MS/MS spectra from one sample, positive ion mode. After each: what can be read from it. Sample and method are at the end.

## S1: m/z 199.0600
[181.0498, 57] = C9H9O4+ (loss of H2O) | [155.0704, 222] = C8H11O3+ (loss of CO2) | [140.0469, 999] = C7H8O3+• | [123.0442, 171] = C7H7O2+ (loss of C2H4O3) | [95.0493, 245] = C6H7O+
Result: Level 2: Syringic acid | C9H10O5 | [M+H]+ | COc1cc(C(=O)O)cc(OC)c1O. (Benzenoids > Benzene and substituted derivatives). It comes off at 2.5 min.

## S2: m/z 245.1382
[245.1385, 574] = precursor | [227.1281, 214] | [189.1123, 757] = C9H17O4+ (loss of C3H4O) | [171.1017, 157] = C9H15O3+ (loss of C3H6O2) | [125.0962, 999]
[107.0856, 212] = C8H11+ | [97.1013, 809] = C7H13+ | [83.0857, 227] = C6H11+ | [57.0340, 139] = C3H5O+ | [55.0548, 184] = C4H7+
Result: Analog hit: Diethyl 2-methyl-3-oxosuccinate | CCOC(=O)C(=O)C(C)C(=O)OCC | [M+H]+ | delta +42.0470 | +C3H6. That gives C12H20O5 ([M+H]+). The formula is firmer than the structure. It comes off at 2.5 min.

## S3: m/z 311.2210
[189.1277, 155] | [155.1069, 158] = C9H15O2+ | [127.1118, 184] = C8H15O+ | [127.0754, 158] = C7H11O2+ | [125.0962, 999]
[123.0806, 209] | [107.0857, 260] = C8H11+ | [99.0442, 261] = C5H7O2+ | [71.0495, 169] = C4H7O+ | [69.0339, 191] = C4H5O+
Result: Ion formula C18H31O4+; adduct and structure open. Estimated probability 1.00. It comes off at 2.5 min.

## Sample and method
Organism or sample type: Homo sapiens
Mass spectrometer: Q Exactive
Study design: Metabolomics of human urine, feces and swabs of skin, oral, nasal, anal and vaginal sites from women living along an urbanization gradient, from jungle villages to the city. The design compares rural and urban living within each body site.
Clinical group: healthy
Method: C18 positive ESI, Q Exactive
Extract: ethanol-water (9:1)
Material: oral cavity
Dataset: Amerindians UrbanizationGradient
Repository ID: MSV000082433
